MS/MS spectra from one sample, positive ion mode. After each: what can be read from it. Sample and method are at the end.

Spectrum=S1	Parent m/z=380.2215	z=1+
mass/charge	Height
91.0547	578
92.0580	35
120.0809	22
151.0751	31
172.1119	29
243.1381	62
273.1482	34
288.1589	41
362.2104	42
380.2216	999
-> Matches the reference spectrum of donepezil. Formula C24H29NO3, ion [M+H]+, structure c1cccc(CN2CCC(CC3Cc4cc(OC)c(OC)cc4C3=O)CC2)c1. (Organoheterocyclic compounds / Piperidines). RT = 3.3 min.
Peaks:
- 91.0547 = C7H7+ benzyl/tropylium
- 120.0809 = C8H10N+
- 151.0751 = C9H11O2+
- 172.1119 = C12H14N+
- 243.1381 = C16H19O2+
- 273.1482 = C17H21O3+
- 288.1589 = C17H22NO3+ loss of C7H8
- 380.2216 = C24H30NO3+ precursor

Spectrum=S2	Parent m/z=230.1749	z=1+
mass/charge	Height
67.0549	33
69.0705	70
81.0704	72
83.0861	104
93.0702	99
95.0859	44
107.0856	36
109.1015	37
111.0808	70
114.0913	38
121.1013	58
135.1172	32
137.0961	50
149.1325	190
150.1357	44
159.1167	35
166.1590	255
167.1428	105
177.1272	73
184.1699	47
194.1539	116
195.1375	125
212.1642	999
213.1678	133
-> C12H24NO3+; most likely C12H23NO3 as [M+H]+. No structure assigned. Likely class: Fatty Acyls. RT = 3.5 min.
Peaks:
- 69.0705 = C5H9+
- 81.0704 = C6H9+
- 83.0861 = C6H11+
- 93.0702 = C7H9+
- 95.0859 = C7H11+
- 111.0808 = C7H11O+
- 121.1013 = C9H13+
- 137.0961 = C9H13O+ loss of C3H11NO2
- 149.1325 = C11H17+ loss of CH7NO3
- 166.1590 = C11H20N+ loss of CH2O2 + H2O
- 167.1428 = C11H19O+ loss of CH5NO2
- 177.1272 = C12H17O+ loss of 2 H2O + NH3
- 184.1699 = C11H22NO+ loss of CH2O2
- 194.1539 = C12H20NO+ loss of 2 H2O
- 195.1375 = C12H19O2+ loss of H2O + NH3
- 212.1642 = C12H22NO2+ loss of H2O
Structure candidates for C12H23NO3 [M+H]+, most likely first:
- 12-amino-12-oxododecanoic acid, NC(=O)CCCCCCCCCCC(=O)O (in silico) (0.21)
- not listed (0.79)

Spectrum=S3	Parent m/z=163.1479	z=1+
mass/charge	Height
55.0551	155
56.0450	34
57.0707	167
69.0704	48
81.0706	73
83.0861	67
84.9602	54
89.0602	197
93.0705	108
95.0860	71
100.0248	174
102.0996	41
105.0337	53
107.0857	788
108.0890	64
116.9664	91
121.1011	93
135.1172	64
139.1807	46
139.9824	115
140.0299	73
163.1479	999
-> Ion formula C12H19+; adduct and structure open. RT = 3.1 min.
Peaks:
- 55.0551 = C4H7+
- 57.0707 = C4H9+
- 69.0704 = C5H9+ loss of C7H10
- 81.0706 = C6H9+ loss of C6H10
- 83.0861 = C6H11+ loss of C6H8
- 93.0705 = C7H9+ loss of C5H10
- 95.0860 = C7H11+ loss of C5H8
- 107.0857 = C8H11+ loss of C4H8
- 121.1011 = C9H13+ loss of C3H6
- 135.1172 = C10H15+ loss of C2H4
- 163.1479 = C12H19+ precursor

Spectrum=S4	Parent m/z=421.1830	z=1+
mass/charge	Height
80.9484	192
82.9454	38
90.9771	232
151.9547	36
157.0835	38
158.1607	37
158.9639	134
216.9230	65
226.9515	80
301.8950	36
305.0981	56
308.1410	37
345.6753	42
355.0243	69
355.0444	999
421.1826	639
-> Unknown. RT = 3.3 min

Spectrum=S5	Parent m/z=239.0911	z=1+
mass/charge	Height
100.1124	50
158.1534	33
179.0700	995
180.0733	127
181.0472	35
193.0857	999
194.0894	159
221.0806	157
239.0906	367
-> C12H15O5+; most likely C12H14O5 as [M+H]+. No structure assigned. RT = 2.8 min.
Peaks:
- 179.0700 = C10H11O3+ loss of C2H4O2
- 193.0857 = C11H13O3+ loss of CH2O2
- 221.0806 = C12H13O4+ loss of H2O
- 239.0906 = C12H15O5+ precursor
Structure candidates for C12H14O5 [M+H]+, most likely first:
- 3-carboxy-4-methyl-5-propylene-2-furanpropanoic acid, CC=Cc1oc(CCC(=O)O)c(C(=O)O)c1C (0.20)
- 3,4-dimethyl-5-carboxyethyl-2-furanacrylic acid, Cc1c(C=CC(=O)O)oc(CCC(=O)O)c1C (0.14)
- CC1=CC(=O)C(CC(=O)O)(CC(=O)O)C(C)=C1 (0.04)
- CC1=CC=C(C)C(CC(=O)O)(CC(=O)O)C1=O (0.03)
- not listed (0.59)

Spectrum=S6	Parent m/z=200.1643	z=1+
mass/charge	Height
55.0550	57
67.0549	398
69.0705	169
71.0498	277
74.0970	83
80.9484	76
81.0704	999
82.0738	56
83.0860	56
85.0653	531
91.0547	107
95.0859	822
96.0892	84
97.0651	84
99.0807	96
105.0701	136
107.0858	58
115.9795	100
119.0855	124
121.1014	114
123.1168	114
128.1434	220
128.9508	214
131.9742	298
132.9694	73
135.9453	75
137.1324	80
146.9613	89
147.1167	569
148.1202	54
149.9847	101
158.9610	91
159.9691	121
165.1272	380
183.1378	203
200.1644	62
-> Ion formula C11H22NO2+; adduct and structure open. RT = 3.4 min.
Peaks:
- 55.0550 = C4H7+
- 67.0549 = C5H7+
- 69.0705 = C5H9+
- 71.0498 = C4H7O+
- 81.0704 = C6H9+
- 83.0860 = C6H11+
- 85.0653 = C5H9O+
- 91.0547 = C7H7+
- 95.0859 = C7H11+
- 97.0651 = C6H9O+
- 99.0807 = C6H11O+
- 105.0701 = C8H9+ loss of C3H13NO2
- 107.0858 = C8H11+ loss of C3H11NO2
- 119.0855 = C9H11+ loss of C2H11NO2
- 121.1014 = C9H13+ loss of C2H9NO2
- 123.1168 = C9H15+ loss of C2H7NO2
- 137.1324 = C10H17+ loss of CH5NO2
- 147.1167 = C11H15+ loss of 2 H2O + NH3
- 165.1272 = C11H17O+ loss of H2O + NH3
- 183.1378 = C11H19O2+ loss of NH3
- 200.1644 = C11H22NO2+ precursor

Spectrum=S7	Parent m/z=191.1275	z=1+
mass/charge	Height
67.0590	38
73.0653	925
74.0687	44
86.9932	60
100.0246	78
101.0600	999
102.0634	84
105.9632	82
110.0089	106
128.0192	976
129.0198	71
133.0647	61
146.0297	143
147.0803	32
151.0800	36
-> C9H19O4+; most likely C9H18O4 as [M+H]+. No structure assigned. RT = 3.1 min.
Peaks:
- 73.0653 = C4H9O+
- 101.0600 = C5H9O2+ loss of C4H10O2
Structure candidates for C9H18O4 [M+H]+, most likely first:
- 1-(1-methoxypropan-2-yloxy)propan-2-yl acetate, COCC(C)OCC(C)OC(C)=O (0.35)
- not listed (0.65)

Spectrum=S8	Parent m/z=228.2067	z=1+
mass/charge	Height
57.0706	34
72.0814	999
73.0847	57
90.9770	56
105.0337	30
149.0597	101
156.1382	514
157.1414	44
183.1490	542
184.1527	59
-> Ion formula C12H26N3O+; adduct and structure open. RT = 3.2 min.
Peaks:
- 72.0814 = C4H10N+
- 156.1382 = C9H18NO+ loss of C3H8N2
- 183.1490 = C10H19N2O+ loss of C2H7N

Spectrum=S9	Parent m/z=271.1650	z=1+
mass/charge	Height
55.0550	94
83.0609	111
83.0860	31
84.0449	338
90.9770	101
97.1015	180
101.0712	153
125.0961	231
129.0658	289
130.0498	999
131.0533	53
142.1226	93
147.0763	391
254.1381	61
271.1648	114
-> C13H23N2O4+; most likely C13H22N2O4 as [M+H]+. No structure assigned. RT = 3.0 min.
Peaks:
- 55.0550 = C4H7+
- 83.0609 = C4H7N2+
- 84.0449 = C4H6NO+
- 97.1015 = C7H13+
- 101.0712 = C4H9N2O+
- 125.0961 = C8H13O+
- 129.0658 = C5H9N2O2+
- 130.0498 = C5H8NO3+
- 142.1226 = C8H16NO+
- 147.0763 = C5H11N2O3+
- 254.1381 = C13H20NO4+ loss of NH3
- 271.1648 = C13H23N2O4+ precursor

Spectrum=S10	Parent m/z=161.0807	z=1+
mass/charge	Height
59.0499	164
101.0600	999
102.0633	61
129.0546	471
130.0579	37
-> C7H13O4+; most likely C7H12O4 as [M+H]+. No structure assigned. RT = 2.7 min.
Peaks:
- 59.0499 = C3H7O+
- 101.0600 = C5H9O2+ loss of C2H4O2
- 129.0546 = C6H9O3+ loss of CH4O
Structure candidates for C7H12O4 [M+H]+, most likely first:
- Dimethyl glutarate, COC(=O)CCCC(=O)OC (0.37)
- Methyl hexanedioate, COC(=O)CCCCC(=O)O (0.04)
- dimethyl 2-methylbutanedioate, COC(=O)CC(C)C(=O)OC (0.03)
- not listed (0.56)

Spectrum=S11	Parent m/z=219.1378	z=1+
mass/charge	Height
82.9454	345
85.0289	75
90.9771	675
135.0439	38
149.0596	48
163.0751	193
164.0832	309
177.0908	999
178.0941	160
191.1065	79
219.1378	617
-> Ion formula C14H19O2+; adduct and structure open. Possibly formed in the source. RT = 2.9 min.
Peaks:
- 85.0289 = C4H5O2+
- 149.0596 = C9H9O2+ loss of C5H10
- 163.0751 = C10H11O2+ loss of C4H8
- 164.0832 = C10H12O2+•
- 177.0908 = C11H13O2+ loss of C3H6
- 191.1065 = C12H15O2+ loss of C2H4
- 219.1378 = C14H19O2+ precursor

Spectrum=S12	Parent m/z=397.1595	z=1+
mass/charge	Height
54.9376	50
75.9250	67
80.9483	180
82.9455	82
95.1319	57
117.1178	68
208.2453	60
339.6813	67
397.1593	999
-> No annotation. RT = 2.7 min

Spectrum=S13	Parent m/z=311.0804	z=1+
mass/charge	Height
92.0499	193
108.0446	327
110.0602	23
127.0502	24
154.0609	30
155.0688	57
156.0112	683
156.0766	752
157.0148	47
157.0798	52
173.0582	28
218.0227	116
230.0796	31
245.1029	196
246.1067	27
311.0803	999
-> Sulfadimethoxine, C12H14N4O4S, [M+H]+, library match (level 2). SMILES COc1cc(NS(=O)(=O)c2ccc(N)cc2)nc(OC)n1 Alternative with the same formula: Sulfadoxine (COc1ncnc(NS(=O)(=O)c2ccc(N)cc2)c1OC). Compound class: Benzenoids / Benzene and substituted derivatives. RT = 3.4 min.
Peaks:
- 92.0499 = C6H6N+
- 108.0446 = C6H6NO+
- 110.0602 = C6H8NO+
- 127.0502 = C5H7N2O2+
- 154.0609 = C6H8N3O2+
- 156.0112 = C6H6NO2S+
- 156.0766 = C6H10N3O2+
- 218.0227 = C6H8N3O4S+ loss of C6H7N
- 245.1029 = C12H13N4O2+ loss of H2O2S
- 311.0803 = C12H15N4O4S+ precursor

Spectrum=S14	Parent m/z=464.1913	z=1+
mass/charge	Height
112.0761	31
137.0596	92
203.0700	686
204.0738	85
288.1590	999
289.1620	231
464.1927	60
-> C23H30NO9+; most likely C23H29NO9 as [M+H]+. No structure assigned. Likely class: Organooxygen compounds. RT = 3.3 min.
Peaks:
- 137.0596 = C8H9O2+
- 203.0700 = C12H11O3+
- 288.1590 = C17H22NO3+
- 464.1927 = C23H30NO9+ precursor
Structure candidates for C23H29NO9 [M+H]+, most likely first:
- COc1cc(C=CC=CC(=O)N2CCCCC2)ccc1OC1OC(C(=O)O)C(O)C(O)C1O (in silico) (0.21)
- COc1ccc(C=CC=CC(=O)N2CCCCC2)cc1OC1OC(C(=O)O)C(O)C(O)C1O (in silico) (0.03)
- not listed (0.76)

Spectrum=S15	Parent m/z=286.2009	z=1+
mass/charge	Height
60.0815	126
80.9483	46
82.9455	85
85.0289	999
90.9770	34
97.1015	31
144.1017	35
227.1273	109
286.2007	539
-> acylcarnitine; CAR 8:1; C15H27NO4; [M+H]+. RT = 3.1 min.
Peaks:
- 60.0815 = C3H10N+
- 85.0289 = C4H5O2+
- 227.1273 = C12H19O4+ loss of C3H9N
- 286.2007 = C15H28NO4+ precursor

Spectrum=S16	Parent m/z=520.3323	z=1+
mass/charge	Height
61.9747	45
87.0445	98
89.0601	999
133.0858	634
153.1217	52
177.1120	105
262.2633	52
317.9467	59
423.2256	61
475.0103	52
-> undecaethylene glycol, OCCOCCOCCOCCOCCOCCOCCOCCOCCOCCOCCO; C22H46O12, [M+NH4]+. No standard was run. Likely class: Organooxygen compounds. RT = 2.6 min.
Peaks:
- 87.0445 = C4H7O2+
- 89.0601 = C4H9O2+
- 133.0858 = C6H13O3+
- 177.1120 = C8H17O4+
Structure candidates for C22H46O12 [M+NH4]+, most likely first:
- undecaethylene glycol, OCCOCCOCCOCCOCCOCCOCCOCCOCCOCCOCCO (0.94)
- not listed (0.06)

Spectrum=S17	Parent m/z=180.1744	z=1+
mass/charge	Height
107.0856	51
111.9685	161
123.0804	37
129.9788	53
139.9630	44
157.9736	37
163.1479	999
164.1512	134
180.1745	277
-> Ion formula C12H22N+; adduct and structure open. Likely class: Organonitrogen compounds. RT = 3.1 min.
Peaks:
- 107.0856 = C8H11+ loss of C4H11N
- 163.1479 = C12H19+ loss of NH3
- 180.1745 = C12H22N+ precursor

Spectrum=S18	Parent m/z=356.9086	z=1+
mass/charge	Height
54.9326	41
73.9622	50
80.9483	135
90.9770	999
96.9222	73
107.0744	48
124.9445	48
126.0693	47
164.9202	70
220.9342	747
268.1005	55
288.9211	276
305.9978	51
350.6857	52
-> No confident match or formula. RT = 3.5 min

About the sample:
Organism: Homo sapiens
Instrument: Q Exactive
This injection: material: blood plasma
Project: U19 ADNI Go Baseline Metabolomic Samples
